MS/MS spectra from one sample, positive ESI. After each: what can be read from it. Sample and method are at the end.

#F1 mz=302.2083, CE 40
m/z 69.0708=83 [C5H9+] 70.0659=118 [C4H8N+] 75.0559=73 [C2H7N2O+] 81.0706=47 [C6H9+] 84.0815=87 [C5H10N+] 86.0970=1000 [C5H12N+] 98.0971=47 [C6H12N+] 132.0810=47 [C9H10N+] 132.1020=113 [C6H14NO2+] 143.1182=529 [C7H15N2O+] 159.0915=99 [C10H11N2+] 162.0552=91 [C9H8NO2+] 171.1130=201 [C8H15N2O2+] 180.1020=62 189.1238=45 [C8H17N2O3+] 238.1809=43 256.1915=96 285.1239=91.
What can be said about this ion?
Ion C14H28N3O4+, likely [M+H]+ of C14H27N3O4; structure open. (p = 0.92). Elutes at 2.8 min.
Chance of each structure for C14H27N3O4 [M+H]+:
- 17% Gly-Ile-Ile, CCC(C)C(NC(=O)C(NC(=O)CN)C(C)CC)C(=O)O
- 5% Gly-Leu-Ile, CCC(C)C(NC(=O)C(CC(C)C)NC(=O)CN)C(=O)O
- 4% Gly-Ile-Leu, CCC(C)C(NC(=O)CN)C(=O)NC(CC(C)C)C(=O)O
- 74% something else

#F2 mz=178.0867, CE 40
m/z 91.0549=62 [C7H7+ loss of C3H5NO2] 104.0501=73 [C7H6N+ loss of C3H6O2] 105.0702=56 [C8H9+ loss of C2H3NO2] 106.0658=37 108.0811=70 [C7H10N+ loss of C3H2O2] 115.0546=68 [C9H7+ loss of CH5NO2] 117.0577=60 118.0654=102 [C8H8N+ loss of C2H4O2] 119.0495=39 132.0449=325 [C8H6NO+ loss of C2H6O] 132.0810=527 [C9H10N+ loss of CH2O2] 142.0655=110 [C10H8N+ loss of 2 H2O] 150.0913=39 160.0398=140 160.0761=1000 [C10H10NO+ loss of H2O] 161.0794=63 170.0968=77 178.0861=161 [precursor].
Which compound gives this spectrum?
Composition C10H12NO2+; not identified further. (p = 1.00). Elutes at 2.8 min.
Chance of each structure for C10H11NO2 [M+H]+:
- 11% 5-Hydroxytryptophol, OCCc1c[nH]c2ccc(O)cc12
- 4% 2-(1H-indol-3-yl)ethane-1,1-diol, OC(O)Cc1c[nH]c2ccccc12
- 85% something else

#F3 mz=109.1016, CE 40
m/z 53.0395=36 55.0551=94 [C4H7+ loss of C4H6] 65.0394=67 [C5H5+ loss of C3H8] 67.0551=1000 [C5H7+ loss of C3H6] 68.0584=25 69.0708=49 [C5H9+ loss of C3H4] 79.0550=146 [C6H7+ loss of C2H6] 81.0343=51 81.0705=419 [C6H9+ loss of C2H4] 82.0657=55 86.0070=26 87.0047=205 91.0548=34 92.0501=21 94.0419=38 96.0098=25 107.0860=42 109.1016=497 [precursor].
Best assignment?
Composition C8H13+; not identified further. (p = 1.00). Elutes at 2.8 min.

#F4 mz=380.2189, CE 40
m/z 56.0503=73 [C3H6N+] 58.0660=36 69.0708=62 [C5H9+] 70.0659=43 [C4H8N+] 74.0608=247 [C3H8NO+] 84.0451=54 [C4H6NO+] 84.0813=48 [C5H10N+] 86.0971=556 [C5H12N+] 101.0715=185 [C4H9N2O+] 120.0810=104 [C8H10N+] 124.1124=25 126.0914=22 142.1232=117 [C8H16NO+] 143.1181=50 [C7H15N2O+] 166.0866=61 [C9H12NO2+] 187.1443=1000 [C9H19N2O2+] 215.1388=319 267.1345=25.
Annotation?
Ion C19H30N3O5+, likely [M+H]+ of C19H29N3O5; structure open. Class: Polypeptides. (p = 0.99). Elutes at 2.9 min.
Chance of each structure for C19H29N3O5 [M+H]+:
- 44% Thr-Ile-Phe, CCC(C)C(NC(=O)C(N)C(C)O)C(=O)NC(Cc1ccccc1)C(=O)O
- 7% Thr-Leu-Phe, CC(C)CC(NC(=O)C(N)C(C)O)C(=O)NC(Cc1ccccc1)C(=O)O
- 49% something else

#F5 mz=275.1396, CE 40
m/z 55.0550=67 [C4H7+] 56.0503=72 [C3H6N+] 67.0551=45 [C5H7+] 70.0660=56 [C4H8N+] 72.0815=57 [C4H10N+] 84.0813=1000 [C5H10N+] 86.0971=47 [C5H12N+] 102.0919=254 [C5H12NO+] 130.0654=476 [C9H8N+] 130.0864=713 [C6H12NO2+] 157.0765=50 [C10H9N2+] 158.0597=51 [C10H8NO+] 169.0759=169 [C11H9N2+] 172.1121=937 [C12H14N+] 211.1230=125 [C14H15N2+ loss of CH2O2 + H2O] 229.1332=687 257.1279=376 275.1396=555 [precursor].
Annotation?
Ion C15H19N2O3+, likely [M+H]+ of C15H18N2O3; structure open. (p = 0.97). Elutes at 2.9 min.
Chance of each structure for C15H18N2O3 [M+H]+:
- 12% CC(C)C(NCC(=O)c1c[nH]c2ccccc12)C(=O)O (in silico)
- 88% something else

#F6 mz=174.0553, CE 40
m/z 86.0970=51 118.0653=33 128.0499=112 [C9H6N+ loss of CH2O2] 132.0445=99 [C8H6NO+ loss of C2H2O] 146.0603=1000 [C9H8NO+ loss of CO] 147.0641=44 156.1020=37 174.0553=43 [precursor].
Annotation?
Ion C10H8NO2+, likely [M+H]+ of C10H7NO2; structure open. (p = 0.70). Elutes at 2.9 min.
Chance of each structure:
- 9% N-Phenylmaleimide, O=C1C=CC(=O)N1c1ccccc1 as [M+H]+
- 6% (2-oxo-2,3-dihydro-1H-indol-3-yl)acetic acid, O=C(O)CC1C(O)=Nc2ccccc21 as [M+H-H2O]+
- 85% something else

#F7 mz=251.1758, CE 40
m/z 67.0551=16 [C5H7+] 69.0707=19 [C5H9+] 79.0550=15 [C6H7+] 81.0705=31 [C6H9+] 84.0813=20 [C5H10N+] 91.0550=16 [C7H7+] 93.0703=25 [C7H9+] 95.0860=26 [C7H11+] 105.0702=24 [C8H9+] 107.0859=23 [C8H11+] 119.0859=16 [C9H11+] 133.1016=15 [C10H13+] 137.1073=206 [C8H13N2+] 144.0811=23 145.1015=15 [C11H13+] 205.1705=181 [C13H21N2+ loss of CH2O2] 233.1560=20 251.1760=1000 [precursor].
Annotation?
Ion C14H23N2O2+, likely [M+H]+ of C14H22N2O2; structure open. (p = 0.79). Elutes at 2.9 min.

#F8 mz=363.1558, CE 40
m/z 70.0658=81 [C4H8N+] 72.0816=54 [C4H10N+] 84.0814=65 [C5H10N+] 86.0970=59 [C5H12N+] 96.0814=91 [C6H10N+] 120.0811=68 [C8H10N+] 122.0965=62 [C8H12N+] 124.0759=124 [C7H10NO+] 134.0602=129 [C8H8NO+] 136.0762=96 [C8H10NO+] 152.0711=1000 [C8H10NO2+] 166.0867=387 [C9H12NO2+] 194.0819=850 [C10H12NO3+] 275.1394=78 [C15H19N2O3+ loss of C3H4O3] 303.1339=83 [C16H19N2O4+ loss of C2H4O2] 317.1493=56 [C17H21N2O4+ loss of CH2O2] 345.1437=150 363.1553=216 [precursor].
Annotation?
Ion C18H23N2O6+, likely [M+H]+ of C18H22N2O6; structure open. (p = 0.80). Elutes at 2.9 min.

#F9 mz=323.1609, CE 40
m/z 79.0548=24 81.0705=20 96.0815=63 [C6H10N+] 124.0762=394 [C7H10NO+] 136.0762=519 [C8H10NO+] 138.0915=26 164.0711=1000 [C9H10NO2+] 165.0745=25 182.0817=813 [C9H12NO3+] 183.0855=21.
Which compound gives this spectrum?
Best ion formula, uncertain: C16H23N2O5+. (p = 0.51). Elutes at 2.9 min.

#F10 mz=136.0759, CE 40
m/z 53.0395=115 [C4H5+ loss of C4H5NO] 65.0395=92 [C5H5+ loss of C3H5NO] 67.0552=94 [C5H7+ loss of C3H3NO] 81.0705=177 [C6H9+ loss of C2HNO] 91.0550=686 [C7H7+ loss of CH3NO] 93.0577=86 93.0704=231 [C7H9+ loss of HNCO] 94.0414=165 [C6H6O+•] 95.0496=306 [C6H7O+ loss of C2H3N] 95.0862=84 105.0451=80 108.0813=125 [C7H10N+ loss of CO] 109.0110=445 109.0651=98 [C7H9O+ loss of HCN] 118.0653=190 [C8H8N+ loss of H2O] 119.0360=129 122.0365=154 136.0762=1000 [precursor].
Which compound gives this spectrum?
Composition C8H10NO+; not identified further. (p = 1.00). Elutes at 2.9 min.

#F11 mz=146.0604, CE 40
m/z 84.0813=10 91.0548=38 [C7H7+ loss of C2HNO] 118.0655=44 [C8H8N+ loss of CO] 128.0497=333 [C9H6N+ loss of H2O] 129.0451=7 129.0535=15 146.0603=1000 [precursor].
Best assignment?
Composition C9H8NO+; not identified further. Class: Isoquinolines and derivatives. Possibly formed in the source. (p = 1.00). Elutes at 2.9 min.

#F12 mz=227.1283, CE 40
m/z 67.0551=250 79.0550=345 [C6H7+] 81.0705=150 [C6H9+] 85.0653=672 [C5H9O+] 91.0550=154 [C7H7+] 93.0704=292 [C7H9+] 105.0703=193 [C8H9+] 107.0860=237 [C8H11+] 119.0858=215 [C9H11+] 121.1015=1000 [C9H13+] 131.0857=439 [C10H11+ loss of C2H8O4] 145.1016=262 [C11H13+ loss of CH6O4] 149.0961=469 [C10H13O+ loss of C2H6O3] 163.1120=340 [C11H15O+ loss of CH2O2 + H2O] 167.1065=250 [C10H15O2+ loss of C2H4O2] 191.1065=524 [C12H15O2+ loss of 2 H2O] 209.1177=429 [C12H17O3+ loss of H2O] 227.1269=268 [precursor].
Identity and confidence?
[M+H]+ of C12H18O4. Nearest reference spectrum 12-hydroxyjasmonic acid, O=C(O)CC1CCC(=O)C1CC=CCCO; the fit is partial, so an isomer is as likely. (Lipids and lipid-like molecules / Fatty Acyls). Elutes at 3.0 min.

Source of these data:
Sample origin: Mus musculus
MS platform: ABI Sciex 5600 TripleTOF
Treatment: ovariectomy plus saline injection
Material: Feces
This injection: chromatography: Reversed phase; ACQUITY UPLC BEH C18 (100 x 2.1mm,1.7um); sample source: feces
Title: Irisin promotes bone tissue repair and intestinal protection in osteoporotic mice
